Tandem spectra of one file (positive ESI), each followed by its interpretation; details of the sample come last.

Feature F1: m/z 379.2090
strong (>30%): 81.071 [C6H9+] 95.086 [C7H11+] 99.044 [C5H7O2+] 101.060 [C5H9O2+] 107.086 [C8H11+] 109.102 [C8H13+] 379.209 [C19H32NaO6+ (precursor)]
medium (5-30%): 79.055 [C6H7+] 83.050 [C5H7O+] 85.065 [C5H9O+] 93.070 [C7H9+] 95.050 [C6H7O+] 97.065 [C6H9O+] 109.065 [C7H9O+] 111.081 [C7H11O+] 113.060 [C6H9O2+] 119.086 [C9H11+] 121.101 123.081 123.117 [C9H15+] 125.096 [C8H13O+] 127.075 [C7H11O2+] 131.086 [C10H11+] 133.101 135.080 135.117 [C10H15+] 137.096 139.075 [C8H11O2+] 139.112 [C9H15O+] 141.091 [C8H13O2+] 149.075 149.096 [C10H13O+] 153.091 [C9H13O2+] 165.091 [C10H13O2+] 167.107 [C10H15O2+] 185.117 [C10H17O3+]
Best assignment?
Composition C19H32NaO6+; not identified further. Another ion of the same compound would help confirm this. Retention 9.5 min.

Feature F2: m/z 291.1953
strong (>30%): 273.186 [C18H25O2+ (H2O lost)] 291.196 [C18H27O3+ (precursor)]
medium (5-30%): 81.071 [C6H9+] 83.086 [C6H11+] 91.055 [C7H7+] 93.070 [C7H9+] 95.050 [C6H7O+] 95.086 [C7H11+] 97.065 [C6H9O+] 105.070 [C8H9+] 107.086 [C8H11+] 109.065 [C7H9O+] 109.101 [C8H13+] 119.086 [C9H11+] 121.101 123.081 123.117 [C9H15+] 133.101 135.081 135.117 [C10H15+] 145.101 [C11H13+] 147.117 [C11H15+] 149.060 [C9H9O2+] 149.096 [C10H13O+] 157.101 [C12H13+] 159.117 [C12H15+] 171.117 [C13H15+] 173.132 [C13H17+] 175.112 [C12H15O+] 175.148 [C13H19+] 217.123 [C14H17O2+ (C4H10O lost)] 221.153 [C14H21O2+ (C4H6O lost)] 231.139 [C15H19O2+ (C3H8O lost)] 245.190 [C17H25O+ (CH2O2 lost)] 259.132 273.150
Best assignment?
Composition C18H27O3+; not identified further. Retention 9.5 min.

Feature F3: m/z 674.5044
strong (>30%): 117.091 [C6H13O2+] 175.133 [C9H19O3+] 288.290 [C17H38NO2+]
medium (5-30%): 87.045 [C4H7O2+] 89.060 [C4H9O2+] 97.065 [C6H9O+] 99.081 [C6H11O+] 107.086 [C8H11+] 115.076 [C6H11O2+] 233.175 [C12H25O4+]
weak (<5%): 81.071 [C6H9+] 101.097 [C6H13O+] 121.101 291.215
What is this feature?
Composition C33H72NO12+; not identified further. Likely class: Organooxygen compounds. Retention 9.5 min.

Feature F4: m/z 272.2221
strong (>30%): 226.180 [C13H24NO2+ (C2H6O lost)]
medium (5-30%): 81.070 [C6H9+] 83.086 [C6H11+] 95.086 [C7H11+] 97.102 [C7H13+] 107.086 [C8H11+] 121.101 163.148 [C12H19+] 173.133 [C13H17+ (C2H13NO3 lost)] 180.175 [C12H22N+ (C3H8O3 lost)] 181.159 [C12H21O+ (C3H9NO2 lost)] 208.170 [C13H22NO+ (C2H8O2 lost)]
weak (<5%): 93.070 [C7H9+] 198.185 [C12H24NO+ (C3H6O2 lost)]
Which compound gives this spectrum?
Composition C15H30NO3+; not identified further. Retention 9.6 min.

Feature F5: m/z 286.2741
strong (>30%): 268.264 [C17H34NO+ (H2O lost)] 286.277 [C17H36NO2+ (precursor)]
medium (5-30%): 81.071 [C6H9+] 86.061 [C4H8NO+] 95.086 [C7H11+] 100.076 [C5H10NO+] 109.102 [C8H13+] 175.148 209.154 251.201
weak (<5%): 107.086 [C8H11+] 228.196 [C13H26NO2+ (C4H10 lost)]
Best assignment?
Composition C17H36NO2+; not identified further. Retention 9.6 min.

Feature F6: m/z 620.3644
strong (>30%): 97.102 [C7H13+] 125.096 [C8H13O+] 189.112 [C9H17O4+] 227.128 [C12H19O4+] 397.222 [C21H33O7+] 415.233 [C21H35O8+]
medium (5-30%): 83.086 [C6H11+] 107.086 [C8H11+] 135.081 153.091 [C9H13O2+] 171.102 [C9H15O3+] 245.138 [C12H21O5+] 379.212 549.306 [C30H45O9+ (H9NO3 lost)] 567.317 [C30H47O10+ (2 H2O + NH3 lost)] 585.327 [C30H49O11+ (H2O + NH3 lost)]
weak (<5%): 79.055 [C6H7+] 81.070 [C6H9+]
What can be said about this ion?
Tentative composition C30H54NO12+. Retention 9.6 min.

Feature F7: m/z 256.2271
strong (>30%): 81.071 [C6H9+] 83.086 [C6H11+] 95.086 [C7H11+] 97.102 [C7H13+] 109.102 [C8H13+] 121.101 203.180 [C15H23+ (2 H2O + NH3 lost)] 221.190 [C15H25O+ (H2O + NH3 lost)]
medium (5-30%): 79.055 [C6H7+] 85.065 [C5H9O+] 91.055 [C7H7+] 93.070 [C7H9+] 97.065 [C6H9O+] 99.081 [C6H11O+] 105.070 [C8H9+] 107.086 [C8H11+] 111.081 [C7H11O+] 111.117 [C8H15+] 119.086 [C9H11+] 123.081 123.117 [C9H15+] 125.096 [C8H13O+] 133.101 135.117 [C10H15+] 137.096 137.133 [C10H17+] 139.112 [C9H15O+] 147.117 151.112 161.133 [C12H17+ (C3H13NO2 lost)] 165.128 175.148 [C13H19+ (C2H11NO2 lost)] 179.180 [C13H23+ (C2H7NO2 lost)] 196.142 239.201 [C15H27O2+ (NH3 lost)] 256.228 [C15H30NO2+ (precursor)]
Identity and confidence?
Composition C15H30NO2+; not identified further. Retention 9.6 min.

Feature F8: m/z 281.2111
strong (>30%): 81.071 [C6H9+] 93.070 [C7H9+] 95.086 [C7H11+] 107.086 [C8H11+] 109.065 [C7H9O+] 109.102 [C8H13+] 119.086 [C9H11+] 121.101 123.117 [C9H15+] 135.117 [C10H15+] 147.117 [C11H15+] 263.166 263.202 [C17H27O2+ (H2O lost)] 281.212 [C17H29O3+ (precursor)]
medium (5-30%): 79.055 [C6H7+] 83.086 [C6H11+] 85.065 [C5H9O+] 91.055 [C7H7+] 95.050 [C6H7O+] 97.065 [C6H9O+] 99.044 99.081 [C6H11O+] 105.070 [C8H9+] 111.081 [C7H11O+] 123.081 125.096 [C8H13O+] 133.101 137.096 149.096 [C10H13O+] 149.133 [C11H17+] 151.112 [C10H15O+] 161.132 [C12H17+] 175.148 [C13H19+] 221.153 245.154 245.190 [C17H25O+ (2 H2O lost)]
Identity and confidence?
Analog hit: 5-hydroxyculmorin | CC1(C)C(O)CCC2(C)C3C(O)CC2(C)C(O)C31 | [M+H-H2O]+ | delta +44.0262 | +C2H4O. That gives C17H29O3+. The link is tentative. Retention 9.6 min.

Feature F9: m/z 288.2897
strong (>30%): 288.290 [C17H38NO2+ (precursor)]
medium (5-30%): 88.076 106.087 270.279 [C17H36NO+ (H2O lost)]
weak (<5%): 81.071 [C6H9+] 83.086 [C6H11+] 93.070 [C7H9+] 95.086 [C7H11+] 97.065 [C6H9O+] 99.044 102.092 105.070 107.086 [C8H11+] 109.102 [C8H13+] 111.081 [C7H11O+] 115.039 119.086 121.101 123.081 123.117 [C9H15+] 125.096 [C8H13O+] 127.076 133.102 135.117 [C10H15+] 137.096 141.091 147.117 153.128 [C10H17O+] 175.149 193.159 211.170 221.154 226.253 [C15H32N+ (C2H6O2 lost)] 227.200 239.164 253.181
Which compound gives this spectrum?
Composition C17H38NO2+; not identified further. Co-elutes with F3, which gives this ion as a fragment: possibly formed in the source. Retention 9.6 min.

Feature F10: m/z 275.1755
strong (>30%): 98.024 [C4H4NO2+] 182.118 [C10H16NO2+ (C6H7N lost)]
medium (5-30%): 85.102 [C6H13+] 102.128 [C6H16N+] 174.055 [C10H8NO2+]
Annotation?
C16H23N2O2+; most likely C16H22N2O2 as [M+H]+. No structure assigned. Likely class: Benzene and substituted derivatives. Retention 9.6 min.

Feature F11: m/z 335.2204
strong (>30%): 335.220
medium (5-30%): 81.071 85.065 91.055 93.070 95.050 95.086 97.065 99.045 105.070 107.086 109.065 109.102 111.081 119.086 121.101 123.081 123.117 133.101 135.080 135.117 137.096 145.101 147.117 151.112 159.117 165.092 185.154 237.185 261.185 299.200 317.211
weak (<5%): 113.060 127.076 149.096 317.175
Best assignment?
No annotation. Retention 9.6 min.

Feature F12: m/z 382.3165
strong (>30%): 115.112 [C7H15O+] 117.091 [C6H13O2+] 173.154 [C10H21O2+]
medium (5-30%): 81.071 [C6H9+] 93.070 [C7H9+] 95.086 [C7H11+] 97.102 [C7H13+] 101.097 [C6H13O+] 105.070 [C8H9+] 107.086 [C8H11+] 109.065 [C7H9O+] 109.102 [C8H13+] 121.102 133.101 175.133 [C9H19O3+] 213.037 365.290 [C19H41O6+ (NH3 lost)]
weak (<5%): 97.065 [C6H9O+] 115.076 [C6H11O2+] 119.086 [C9H11+] 123.080 137.096 149.096 [C10H13O+] 151.075 [C9H11O2+] 231.196 347.224
Annotation?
C19H44NO6+; most likely C19H40O6 as [M+NH4]+. No structure assigned. Likely class: Organooxygen compounds. Retention 9.7 min.
Ranked candidates for C19H40O6 [M+NH4]+: 5,8,11,14-tetramethyl-4,7,10,13,16-pentaoxaicosan-2-ol, CCCCOCC(C)OCC(C)OCC(C)OCC(C)OCC(C)O 0.07; CCCCOC(C)COC(C)COC(C)COC(C)COC(C)CO 0.04; something else 0.89

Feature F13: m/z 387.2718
strong (>30%): 119.049 [C8H7O+] 387.272 [C19H40NaO6+ (precursor)]
medium (5-30%): 105.070 [C8H9+] 175.016 331.131
weak (<5%): 81.071 [C6H9+] 83.050 [C5H7O+] 91.055 [C7H7+] 93.070 [C7H9+] 95.050 [C6H7O+] 95.086 [C7H11+] 97.065 [C6H9O+] 107.086 [C8H11+] 109.065 [C7H9O+] 109.102 [C8H13+] 113.060 [C6H9O2+] 121.101 231.078 275.068
What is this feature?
C19H40NaO6+; most likely C19H40O6 as [M+Na]+. No structure assigned. Likely class: Organooxygen compounds. Another ion of the same compound would help confirm this. Retention 9.7 min.

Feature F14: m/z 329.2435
strong (>30%): 329.244 [C17H33N2O4+ (precursor)]
medium (5-30%): 116.107 [C6H14NO+] 142.086 [C7H12NO2+] 214.144 [C11H20NO3+] 225.160 [C12H21N2O2+] 243.170 [C12H23N2O3+ (C5H10O lost)] 311.233 [C17H31N2O3+ (H2O lost)]
weak (<5%): 81.071 [C6H9+] 84.081 [C5H10N+] 85.065 [C5H9O+] 93.070 [C7H9+] 95.086 [C7H11+] 98.097 [C6H12N+] 98.985 99.081 [C6H11O+] 107.086 [C8H11+] 109.102 [C8H13+] 110.061 [C6H8NO+] 121.102 153.102 [C8H13N2O+] 155.118 [C8H15N2O+] 168.139 [C10H18NO+] 170.154 [C10H20NO+] 199.181 [C11H23N2O+] 209.165 [C12H21N2O+] 227.176 [C12H23N2O2+] 261.181 297.217 [C16H29N2O3+ (CH4O lost)]
Identity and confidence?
C17H33N2O4+; most likely C17H32N2O4 as [M+H]+. No structure assigned. Retention 9.7 min.

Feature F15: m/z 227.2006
strong (>30%): 81.071 [C6H9+] 83.086 [C6H11+] 93.070 [C7H9+] 95.086 [C7H11+] 107.086 [C8H11+] 109.102 [C8H13+] 121.102 123.117 [C9H15+] 135.117 149.133 [C11H17+ (C3H10O2 lost)] 151.148 [C11H19+ (C3H8O2 lost)] 186.185 191.180 [C14H23+ (2 H2O lost)]
medium (5-30%): 79.055 [C6H7+] 85.065 [C5H9O+] 97.065 [C6H9O+] 97.102 [C7H13+] 99.081 [C6H11O+] 100.113 109.065 [C7H9O+] 111.081 [C7H11O+] 113.096 [C7H13O+] 123.081 125.060 125.096 [C8H13O+] 135.081 139.076 139.112 [C9H15O+ (C5H12O lost)] 149.096 153.091 153.128 [C10H17O+ (C4H10O lost)] 163.112 167.107 191.107 209.116 209.151
Annotation?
C14H27O2+; most likely C14H26O2 as [M+H]+. No structure assigned. Retention 9.7 min.

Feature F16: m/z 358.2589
strong (>30%): 121.065 [C8H9O+] 149.096 [C10H13O+]
medium (5-30%): 207.138 256.174 326.216
Annotation?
Composition C19H36NO5+; not identified further. Another ion of the same compound would help confirm this. Retention 9.7 min.

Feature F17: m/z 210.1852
strong (>30%): 128.107 [C7H14NO+ (C6H10 lost)] 210.185 [C13H24NO+ (precursor)]
medium (5-30%): 83.086 [C6H11+]
Which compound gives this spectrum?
C13H24NO+; most likely C13H23NO as [M+H]+. No structure assigned. Retention 9.7 min.
Ranked candidates for C13H23NO [M+H]+: N,N-dicyclohexylformamide, O=CN(C1CCCCC1)C1CCCCC1 0.40; N-cyclohexylcyclohexanecarboxamide, O=C(NC1CCCCC1)C1CCCCC1 0.07; something else 0.53

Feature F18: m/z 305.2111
strong (>30%): 137.060 [C8H9O2+] 305.210 [C19H29O3+ (precursor)]
medium (5-30%): 79.055 [C6H7+] 81.071 [C6H9+] 83.086 [C6H11+] 91.055 [C7H7+] 93.070 [C7H9+] 95.086 [C7H11+] 105.070 [C8H9+] 107.086 [C8H11+] 109.065 [C7H9O+] 109.102 [C8H13+] 111.044 [C6H7O2+] 119.086 [C9H11+] 121.101 123.081 123.117 [C9H15+] 133.101 135.081 135.117 [C10H15+] 137.096 145.101 [C11H13+] 147.117 [C11H15+] 149.096 [C10H13O+] 149.132 [C11H17+] 151.075 [C9H11O2+] 159.117 [C12H15+] 161.096 [C11H13O+] 161.133 [C12H17+] 175.112 [C12H15O+] 189.128 [C13H17O+] 241.195 [C18H25+ (CH2O2 + H2O lost)] 245.153 [C16H21O2+ (C3H8O lost)] 259.206 [C18H27O+ (CH2O2 lost)] 287.165 287.201 [C19H27O2+ (H2O lost)]
Annotation?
Composition C19H29O3+; not identified further. Retention 9.7 min.

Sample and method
Study organism: Lingulodinium
MS platform: Q Exactive
Preparation in this study: PPL solid-phase extraction of seawater DOM and sea spray aerosol samples; untargeted LC-MS/MS on a Q Exactive in positive mode.
Sample metadata: material: sea spray aerosol (PPL extracted); setting: coastal pier, red tide bloom; method: positive mode
Project: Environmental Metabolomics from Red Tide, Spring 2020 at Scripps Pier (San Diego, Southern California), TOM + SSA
